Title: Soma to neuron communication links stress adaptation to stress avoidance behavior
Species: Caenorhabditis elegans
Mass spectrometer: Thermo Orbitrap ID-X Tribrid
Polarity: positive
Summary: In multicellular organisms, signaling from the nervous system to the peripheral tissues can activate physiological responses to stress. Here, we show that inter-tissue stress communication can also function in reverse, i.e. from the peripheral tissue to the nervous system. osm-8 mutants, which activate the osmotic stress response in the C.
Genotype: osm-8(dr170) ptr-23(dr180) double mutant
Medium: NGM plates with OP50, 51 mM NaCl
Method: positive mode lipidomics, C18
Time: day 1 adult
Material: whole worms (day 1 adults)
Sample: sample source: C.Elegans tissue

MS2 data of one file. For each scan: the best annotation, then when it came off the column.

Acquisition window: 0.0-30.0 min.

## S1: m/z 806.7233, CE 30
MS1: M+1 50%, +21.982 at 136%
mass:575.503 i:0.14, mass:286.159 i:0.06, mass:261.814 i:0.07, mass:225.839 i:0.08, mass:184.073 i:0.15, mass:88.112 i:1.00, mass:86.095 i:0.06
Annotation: The ion is C50H96NO6+. RT 19.67 min.
Annotated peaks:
184.073 C9H12O4+•
575.503 C37H67O4+

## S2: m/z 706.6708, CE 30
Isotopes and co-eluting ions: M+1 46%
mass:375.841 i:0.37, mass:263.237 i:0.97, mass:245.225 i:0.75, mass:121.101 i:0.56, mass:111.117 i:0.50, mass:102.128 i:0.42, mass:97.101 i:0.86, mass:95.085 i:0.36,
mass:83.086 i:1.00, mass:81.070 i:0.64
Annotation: Best ion formula, uncertain: C45H88NO4+. This ion alone may not settle the call. RT 20.35 min.
Annotated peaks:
81.070 C6H9+
83.086 C6H11+
95.085 C7H11+
97.101 C7H13+
102.128 C6H16N+
111.117 C8H15+
121.101 C9H13+
245.225 C18H29+
263.237 C18H31O+

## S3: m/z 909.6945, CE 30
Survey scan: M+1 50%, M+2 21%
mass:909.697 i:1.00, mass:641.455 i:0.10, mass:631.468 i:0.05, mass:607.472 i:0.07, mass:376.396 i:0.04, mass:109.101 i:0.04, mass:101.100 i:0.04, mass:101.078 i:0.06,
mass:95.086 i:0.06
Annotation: Best ion formula, uncertain: C58H94NaO6+. RT 20.16 min.
Annotated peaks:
95.086 C7H11+
109.101 C8H13+
607.472 C40H63O4+
631.468 C40H64NaO4+
909.697 precursor

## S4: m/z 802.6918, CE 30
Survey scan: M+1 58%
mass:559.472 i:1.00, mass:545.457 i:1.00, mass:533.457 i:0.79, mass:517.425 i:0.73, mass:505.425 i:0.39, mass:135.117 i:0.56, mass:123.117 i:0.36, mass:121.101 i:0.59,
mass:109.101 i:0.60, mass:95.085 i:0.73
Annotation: The ion is C50H92NO6+. Class: Glycerolipids. RT 20.02 min.
Annotated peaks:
95.085 C7H11+
109.101 C8H13+
121.101 C9H13+
123.117 C9H15+
135.117 C10H15+
505.425 C32H57O4+
517.425 C33H57O4+
533.457 C34H61O4+
545.457 C35H61O4+
559.472 C36H63O4+

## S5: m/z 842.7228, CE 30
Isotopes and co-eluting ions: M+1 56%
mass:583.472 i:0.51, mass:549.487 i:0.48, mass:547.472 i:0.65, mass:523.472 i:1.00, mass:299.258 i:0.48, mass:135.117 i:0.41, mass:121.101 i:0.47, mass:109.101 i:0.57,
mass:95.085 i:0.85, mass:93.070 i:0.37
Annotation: The ion is C53H96NO6+. Class: Glycerolipids. RT 20.27 min.
Annotated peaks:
93.070 C7H9+
95.085 C7H11+
109.101 C8H13+
121.101 C9H13+
135.117 C10H15+
299.258 C18H35O3+
523.472 C33H63O4+
547.472 C35H63O4+
549.487 C35H65O4+
583.472 C38H63O4+

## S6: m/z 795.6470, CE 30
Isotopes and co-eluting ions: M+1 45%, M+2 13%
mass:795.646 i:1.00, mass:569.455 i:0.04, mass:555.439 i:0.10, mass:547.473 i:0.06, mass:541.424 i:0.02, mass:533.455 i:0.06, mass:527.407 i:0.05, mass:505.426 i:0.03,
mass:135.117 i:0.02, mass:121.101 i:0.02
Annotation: Ion C49H88NaO6+, likely [M+Na]+ of C49H88O6; structure open. Class: Glycerolipids. RT 20.20 min.
Annotated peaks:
121.101 C9H13+
135.117 C10H15+
505.426 C32H57O4+
527.407 C32H56NaO4+
541.424 C35H57O4+
547.473 C35H63O4+
795.646 precursor

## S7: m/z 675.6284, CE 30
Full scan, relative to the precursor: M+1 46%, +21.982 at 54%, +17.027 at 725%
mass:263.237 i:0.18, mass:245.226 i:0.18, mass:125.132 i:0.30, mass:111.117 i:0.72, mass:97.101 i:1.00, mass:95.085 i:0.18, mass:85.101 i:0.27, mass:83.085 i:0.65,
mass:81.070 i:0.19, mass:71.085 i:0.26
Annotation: Best ion formula, uncertain: C44H83O4+. RT 20.05 min.
Annotated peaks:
71.085 C5H11+
81.070 C6H9+
83.085 C6H11+
85.101 C6H13+
95.085 C7H11+
97.101 C7H13+
111.117 C8H15+
125.132 C9H17+
245.226 C18H29+
263.237 C18H31O+

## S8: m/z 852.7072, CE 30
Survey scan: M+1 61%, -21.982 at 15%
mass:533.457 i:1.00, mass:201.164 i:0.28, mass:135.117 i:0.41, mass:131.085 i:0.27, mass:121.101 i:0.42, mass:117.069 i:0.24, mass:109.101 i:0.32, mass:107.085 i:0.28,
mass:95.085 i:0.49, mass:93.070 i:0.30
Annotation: Ion C54H94NO6+, likely [M+NH4]+ of C54H90O6; structure open. Class: Glycerolipids. RT 19.89 min.
Annotated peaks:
93.070 C7H9+
95.085 C7H11+
107.085 C8H11+
109.101 C8H13+
117.069 C9H9+
121.101 C9H13+
131.085 C10H11+
135.117 C10H15+
201.164 C15H21+
533.457 C34H61O4+

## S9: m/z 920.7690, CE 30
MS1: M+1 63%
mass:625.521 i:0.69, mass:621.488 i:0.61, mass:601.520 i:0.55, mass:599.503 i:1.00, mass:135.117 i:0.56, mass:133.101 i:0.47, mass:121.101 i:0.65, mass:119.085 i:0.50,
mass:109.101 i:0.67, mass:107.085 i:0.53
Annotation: The ion is C59H102NO6+. Class: Glycerolipids. RT 20.40 min.
Annotated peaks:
107.085 C8H11+
109.101 C8H13+
119.085 C9H11+
121.101 C9H13+
133.101 C10H13+
135.117 C10H15+
599.503 C39H67O4+
601.520 C42H67NO+•
621.488 C41H65O4+

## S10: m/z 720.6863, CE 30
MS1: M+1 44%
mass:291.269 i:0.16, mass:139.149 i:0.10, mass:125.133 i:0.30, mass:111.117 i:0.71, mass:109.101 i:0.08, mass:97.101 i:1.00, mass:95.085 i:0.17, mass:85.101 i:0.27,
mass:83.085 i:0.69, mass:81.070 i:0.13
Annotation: The ion is C46H90NO4+. RT 20.41 min.
Annotated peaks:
81.070 C6H9+
83.085 C6H11+
85.101 C6H13+
95.085 C7H11+
97.101 C7H13+
109.101 C8H13+
111.117 C8H15+
125.133 C9H17+

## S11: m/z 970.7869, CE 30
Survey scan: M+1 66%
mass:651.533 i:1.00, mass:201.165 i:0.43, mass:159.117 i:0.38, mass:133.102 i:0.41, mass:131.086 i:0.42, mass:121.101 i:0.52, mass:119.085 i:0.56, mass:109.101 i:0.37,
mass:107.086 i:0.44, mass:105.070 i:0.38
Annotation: Ion C63H104NO6+, likely [M+NH4]+ of C63H100O6; structure open. Class: Glycerolipids. RT 20.30 min.
Annotated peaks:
105.070 C8H9+
107.086 C8H11+
109.101 C8H13+
119.085 C9H11+
121.101 C9H13+
131.086 C10H11+
133.102 C10H13+
159.117 C12H15+
651.533 C43H71O4+

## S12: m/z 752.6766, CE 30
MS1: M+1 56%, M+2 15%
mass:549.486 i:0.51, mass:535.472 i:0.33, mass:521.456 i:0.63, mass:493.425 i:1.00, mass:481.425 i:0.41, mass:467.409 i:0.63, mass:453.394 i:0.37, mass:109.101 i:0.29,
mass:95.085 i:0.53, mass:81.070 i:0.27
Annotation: The ion is C46H90NO6+. Class: Glycerolipids. RT 20.11 min.
Annotated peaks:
81.070 C6H9+
95.085 C7H11+
109.101 C8H13+
453.394 C28H53O4+
467.409 C29H55O4+
481.425 C30H57O4+
493.425 C31H57O4+
521.456 C33H61O4+
535.472 C34H63O4+
549.486 C35H65O4+

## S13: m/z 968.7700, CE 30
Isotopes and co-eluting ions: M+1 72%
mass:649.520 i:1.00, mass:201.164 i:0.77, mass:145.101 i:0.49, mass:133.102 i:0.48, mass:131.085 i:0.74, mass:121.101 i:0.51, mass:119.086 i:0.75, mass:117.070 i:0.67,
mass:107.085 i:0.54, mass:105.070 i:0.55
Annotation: The ion is C63H102NO6+. Class: Glycerolipids. RT 20.10 min.
Annotated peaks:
105.070 C8H9+
107.085 C8H11+
117.070 C9H9+
119.086 C9H11+
121.101 C9H13+
131.085 C10H11+
133.102 C10H13+
145.101 C11H13+
201.164 C15H21+
649.520 C46H67NO+•

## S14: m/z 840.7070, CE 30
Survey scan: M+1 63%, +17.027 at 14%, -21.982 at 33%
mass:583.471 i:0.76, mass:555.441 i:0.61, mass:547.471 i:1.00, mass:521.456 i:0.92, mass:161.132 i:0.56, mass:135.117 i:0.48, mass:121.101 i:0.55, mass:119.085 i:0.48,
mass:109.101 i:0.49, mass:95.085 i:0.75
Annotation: [M+NH4]+ of TG 50:6, C53H90O6 (rule-based lipid annotation). RT 20.09 min.
Annotated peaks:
95.085 C7H11+
109.101 C8H13+
119.085 C9H11+
121.101 C9H13+
135.117 C10H15+
161.132 C12H17+
521.456 C33H61O4+
547.471 C35H63O4+
555.441 C36H59O4+
583.471 C38H63O4+

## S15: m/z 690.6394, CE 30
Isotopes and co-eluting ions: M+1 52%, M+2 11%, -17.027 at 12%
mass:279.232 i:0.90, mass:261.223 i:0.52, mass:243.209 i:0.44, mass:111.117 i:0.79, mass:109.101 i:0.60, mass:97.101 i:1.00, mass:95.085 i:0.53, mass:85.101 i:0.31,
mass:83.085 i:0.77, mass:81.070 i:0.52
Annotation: Ion C44H84NO4+, likely [M+NH4]+ of C44H80O4; structure open. RT 19.61 min.
Annotated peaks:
81.070 C6H9+
83.085 C6H11+
85.101 C6H13+
95.085 C7H11+
97.101 C7H13+
109.101 C8H13+
111.117 C8H15+
243.209 C18H27+
279.232 C18H31O2+

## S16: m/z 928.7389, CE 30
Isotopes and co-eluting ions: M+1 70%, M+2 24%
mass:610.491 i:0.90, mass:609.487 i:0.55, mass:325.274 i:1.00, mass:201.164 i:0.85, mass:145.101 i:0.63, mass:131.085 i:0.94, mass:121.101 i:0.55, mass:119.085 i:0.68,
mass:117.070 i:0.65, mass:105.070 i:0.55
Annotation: Ion C60H98NO6+, likely [M+NH4]+ of C60H94O6; structure open. Class: Glycerolipids. RT 19.95 min.
Annotated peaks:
105.070 C8H9+
117.070 C9H9+
119.085 C9H11+
121.101 C9H13+
131.085 C10H11+
145.101 C11H13+
201.164 C15H21+
325.274 C20H37O3+
609.487 C40H65O4+

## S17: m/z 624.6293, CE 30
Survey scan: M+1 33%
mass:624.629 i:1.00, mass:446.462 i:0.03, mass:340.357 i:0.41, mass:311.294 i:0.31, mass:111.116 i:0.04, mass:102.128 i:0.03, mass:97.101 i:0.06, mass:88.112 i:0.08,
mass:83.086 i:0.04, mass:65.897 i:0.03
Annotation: The ion is C40H82NO3+. Class: Fatty Acyls. RT 19.96 min.
Annotated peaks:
83.086 C6H11+
88.112 C5H14N+
97.101 C7H13+
102.128 C6H16N+
111.116 C8H15+
311.294 C20H39O2+
340.357 C22H46NO+
624.629 precursor

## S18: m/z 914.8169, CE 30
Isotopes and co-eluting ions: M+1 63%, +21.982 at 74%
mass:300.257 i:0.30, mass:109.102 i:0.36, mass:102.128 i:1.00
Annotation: The ion is C58H108NO6+. RT 20.53 min.
Annotated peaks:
109.102 C8H13+

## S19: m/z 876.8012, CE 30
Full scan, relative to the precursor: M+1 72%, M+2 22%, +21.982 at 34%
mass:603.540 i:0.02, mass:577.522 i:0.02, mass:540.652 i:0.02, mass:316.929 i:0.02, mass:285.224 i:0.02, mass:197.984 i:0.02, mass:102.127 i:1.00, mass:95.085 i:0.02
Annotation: The ion is C55H106NO6+. Class: Glycerolipids. RT 20.41 min.

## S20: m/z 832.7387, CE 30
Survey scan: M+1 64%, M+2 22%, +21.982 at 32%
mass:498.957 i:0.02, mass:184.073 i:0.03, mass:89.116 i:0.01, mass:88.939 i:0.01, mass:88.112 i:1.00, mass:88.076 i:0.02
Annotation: The ion is C52H98NO6+. Class: Glycerolipids. RT 19.75 min.

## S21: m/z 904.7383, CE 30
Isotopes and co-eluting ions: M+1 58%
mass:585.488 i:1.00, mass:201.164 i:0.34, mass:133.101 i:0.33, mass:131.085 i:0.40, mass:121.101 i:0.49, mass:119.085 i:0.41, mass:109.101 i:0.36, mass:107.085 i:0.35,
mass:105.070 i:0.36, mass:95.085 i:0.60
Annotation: Level 3: TG 55:9 | C58H94O6 | [M+NH4]+. RT 20.04 min.
Annotated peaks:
95.085 C7H11+
105.070 C8H9+
107.085 C8H11+
109.101 C8H13+
119.085 C9H11+
121.101 C9H13+
131.085 C10H11+
133.101 C10H13+
201.164 C15H21+
585.488 C38H65O4+

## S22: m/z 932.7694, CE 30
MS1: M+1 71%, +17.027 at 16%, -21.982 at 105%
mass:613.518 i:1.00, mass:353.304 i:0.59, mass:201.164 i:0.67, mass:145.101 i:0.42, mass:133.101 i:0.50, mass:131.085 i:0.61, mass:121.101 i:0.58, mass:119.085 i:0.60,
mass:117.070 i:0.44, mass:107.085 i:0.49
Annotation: Best ion formula, uncertain: C60H102NO6+. RT 20.50 min.
Annotated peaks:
107.085 C8H11+
117.070 C9H9+
119.085 C9H11+
121.101 C9H13+
131.085 C10H11+
133.101 C10H13+
145.101 C11H13+
201.164 C15H21+
353.304 C22H41O3+
613.518 C40H69O4+

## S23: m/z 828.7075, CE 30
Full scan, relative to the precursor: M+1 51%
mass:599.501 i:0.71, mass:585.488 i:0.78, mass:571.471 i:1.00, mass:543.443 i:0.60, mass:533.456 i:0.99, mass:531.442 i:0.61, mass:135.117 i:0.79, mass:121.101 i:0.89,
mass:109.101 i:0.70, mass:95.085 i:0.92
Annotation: The ion is C52H94NO6+. Class: Glycerolipids. RT 20.04 min.
Annotated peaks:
95.085 C7H11+
109.101 C8H13+
121.101 C9H13+
135.117 C10H15+
533.456 C34H61O4+
571.471 C37H63O4+
585.488 C38H65O4+
599.501 C39H67O4+

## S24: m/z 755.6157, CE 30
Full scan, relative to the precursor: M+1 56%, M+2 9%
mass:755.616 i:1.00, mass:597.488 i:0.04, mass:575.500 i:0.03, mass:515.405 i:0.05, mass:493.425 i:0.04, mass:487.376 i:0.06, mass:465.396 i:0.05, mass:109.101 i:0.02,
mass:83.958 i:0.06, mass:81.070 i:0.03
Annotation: Ion C46H84NaO6+, likely [M+Na]+ of C46H84O6; structure open. Class: Glycerolipids. RT 19.87 min.
Annotated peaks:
81.070 C6H9+
109.101 C8H13+
493.425 C31H57O4+
515.405 C31H56NaO4+
575.500 C35H68NaO4+
755.616 precursor

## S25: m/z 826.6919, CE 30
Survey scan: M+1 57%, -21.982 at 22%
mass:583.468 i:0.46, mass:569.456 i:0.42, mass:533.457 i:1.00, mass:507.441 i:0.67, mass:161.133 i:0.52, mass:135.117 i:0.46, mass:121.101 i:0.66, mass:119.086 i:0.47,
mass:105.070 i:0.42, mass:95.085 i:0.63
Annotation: Lipid: TG 49:6 (C52H88O6, [M+NH4]+). RT 19.74 min.
Annotated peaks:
95.085 C7H11+
105.070 C8H9+
119.086 C9H11+
121.101 C9H13+
135.117 C10H15+
161.133 C12H17+
507.441 C32H59O4+
533.457 C34H61O4+
569.456 C37H61O4+

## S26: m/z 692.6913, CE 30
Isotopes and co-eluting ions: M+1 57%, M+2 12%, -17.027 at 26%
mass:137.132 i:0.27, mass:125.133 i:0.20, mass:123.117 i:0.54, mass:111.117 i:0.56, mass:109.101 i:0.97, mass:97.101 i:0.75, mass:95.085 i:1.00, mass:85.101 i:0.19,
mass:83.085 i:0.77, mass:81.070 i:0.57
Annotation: Best ion formula, uncertain: C45H90NO3+. RT 20.43 min.
Annotated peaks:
81.070 C6H9+
83.085 C6H11+
85.101 C6H13+
95.085 C7H11+
97.101 C7H13+
109.101 C8H13+
111.117 C8H15+
123.117 C9H15+
125.133 C9H17+
137.132 C10H17+

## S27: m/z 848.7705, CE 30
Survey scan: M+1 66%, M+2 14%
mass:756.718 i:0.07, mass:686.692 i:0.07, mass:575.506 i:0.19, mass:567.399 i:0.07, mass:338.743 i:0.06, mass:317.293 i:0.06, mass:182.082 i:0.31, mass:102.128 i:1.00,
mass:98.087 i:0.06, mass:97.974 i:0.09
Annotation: The ion is C53H102NO6+. Class: Glycerolipids. RT 20.02 min.
Annotated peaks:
182.082 C9H12NO3+

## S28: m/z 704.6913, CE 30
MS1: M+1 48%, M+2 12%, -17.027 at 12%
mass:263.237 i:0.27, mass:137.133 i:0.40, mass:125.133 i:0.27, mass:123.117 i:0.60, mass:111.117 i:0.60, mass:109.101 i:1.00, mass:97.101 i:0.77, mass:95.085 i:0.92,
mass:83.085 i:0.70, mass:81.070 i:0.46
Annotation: The ion is C46H90NO3+. RT 20.25 min.
Annotated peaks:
81.070 C6H9+
83.085 C6H11+
95.085 C7H11+
97.101 C7H13+
109.101 C8H13+
111.117 C8H15+
123.117 C9H15+
125.133 C9H17+
137.133 C10H17+
263.237 C18H31O+

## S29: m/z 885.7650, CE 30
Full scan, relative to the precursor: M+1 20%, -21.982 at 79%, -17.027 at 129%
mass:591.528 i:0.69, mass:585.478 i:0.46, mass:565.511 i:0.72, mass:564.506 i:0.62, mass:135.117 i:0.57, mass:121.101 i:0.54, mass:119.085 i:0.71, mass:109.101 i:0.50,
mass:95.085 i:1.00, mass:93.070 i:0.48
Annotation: The ion is C55H101N2O6+. This ion alone may not settle the call. RT 20.53 min.
Annotated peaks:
93.070 C7H9+
95.085 C7H11+
109.101 C8H13+
119.085 C9H11+
121.101 C9H13+
135.117 C10H15+
591.528 C33H71N2O6+

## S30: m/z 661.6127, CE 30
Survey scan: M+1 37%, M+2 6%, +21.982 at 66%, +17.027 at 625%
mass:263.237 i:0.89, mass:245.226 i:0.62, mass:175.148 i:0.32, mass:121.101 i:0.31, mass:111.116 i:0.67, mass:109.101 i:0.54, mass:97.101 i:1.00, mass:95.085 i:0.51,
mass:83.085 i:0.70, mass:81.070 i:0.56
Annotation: Best ion formula, uncertain: C43H81O4+. RT 19.82 min.
Annotated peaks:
81.070 C6H9+
83.085 C6H11+
95.085 C7H11+
97.101 C7H13+
109.101 C8H13+
111.116 C8H15+
121.101 C9H13+
175.148 C13H19+
245.226 C18H29+
263.237 C18H31O+

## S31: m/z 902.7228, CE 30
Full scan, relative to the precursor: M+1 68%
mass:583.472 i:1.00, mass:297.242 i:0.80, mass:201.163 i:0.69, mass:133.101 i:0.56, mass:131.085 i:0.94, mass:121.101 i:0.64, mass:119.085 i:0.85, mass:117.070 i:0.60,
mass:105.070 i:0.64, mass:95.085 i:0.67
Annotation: [M+NH4]+ of TG 55:10, C58H92O6 (rule-based lipid annotation). RT 19.84 min.
Annotated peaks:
95.085 C7H11+
105.070 C8H9+
117.070 C9H9+
119.085 C9H11+
121.101 C9H13+
131.085 C10H11+
133.101 C10H13+
201.163 C15H21+
297.242 C18H33O3+
583.472 C38H63O4+

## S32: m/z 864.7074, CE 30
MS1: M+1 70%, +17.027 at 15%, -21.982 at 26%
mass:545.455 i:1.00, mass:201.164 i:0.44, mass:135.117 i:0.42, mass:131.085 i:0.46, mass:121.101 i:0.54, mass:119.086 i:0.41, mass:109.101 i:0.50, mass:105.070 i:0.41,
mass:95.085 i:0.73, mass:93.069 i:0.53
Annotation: Best ion formula, uncertain: C55H94NO6+. RT 19.79 min.
Annotated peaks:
93.069 C7H9+
95.085 C7H11+
105.070 C8H9+
109.101 C8H13+
119.086 C9H11+
121.101 C9H13+
131.085 C10H11+
135.117 C10H15+
201.164 C15H21+
545.455 C35H61O4+

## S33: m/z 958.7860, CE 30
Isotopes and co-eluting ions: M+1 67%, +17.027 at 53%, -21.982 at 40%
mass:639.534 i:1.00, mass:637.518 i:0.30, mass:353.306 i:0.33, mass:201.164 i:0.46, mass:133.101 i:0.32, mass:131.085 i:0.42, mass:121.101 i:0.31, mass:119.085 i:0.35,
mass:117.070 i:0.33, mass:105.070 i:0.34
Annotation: The ion is C62H104NO6+. Class: Glycerolipids. RT 20.49 min.
Annotated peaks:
105.070 C8H9+
117.070 C9H9+
119.085 C9H11+
121.101 C9H13+
131.085 C10H11+
133.101 C10H13+
201.164 C15H21+
353.306 C25H39N+•
637.518 C42H69O4+
639.534 C42H71O4+

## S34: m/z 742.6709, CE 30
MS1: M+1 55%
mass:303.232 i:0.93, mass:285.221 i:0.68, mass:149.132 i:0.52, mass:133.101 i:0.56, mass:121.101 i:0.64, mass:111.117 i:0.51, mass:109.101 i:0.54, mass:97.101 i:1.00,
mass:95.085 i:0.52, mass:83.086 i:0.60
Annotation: Ion C48H88NO4+, likely [M+NH4]+ of C48H84O4; structure open. RT 19.97 min.
Annotated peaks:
83.086 C6H11+
95.085 C7H11+
97.101 C7H13+
109.101 C8H13+
111.117 C8H15+
121.101 C9H13+
133.101 C10H13+
149.132 C11H17+
285.221 C20H29O+
303.232 C20H31O2+

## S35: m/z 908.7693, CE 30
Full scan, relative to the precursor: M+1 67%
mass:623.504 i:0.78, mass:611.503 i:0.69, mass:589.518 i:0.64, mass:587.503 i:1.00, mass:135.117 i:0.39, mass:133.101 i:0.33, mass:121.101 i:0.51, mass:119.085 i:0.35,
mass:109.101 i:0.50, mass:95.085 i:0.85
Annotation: Lipid: TG 55:7 (C58H98O6, [M+NH4]+). RT 20.53 min.
Annotated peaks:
95.085 C7H11+
109.101 C8H13+
119.085 C9H11+
121.101 C9H13+
133.101 C10H13+
135.117 C10H15+
587.503 C38H67O4+
589.518 C38H69O4+
611.503 C40H67O4+
623.504 C41H67O4+
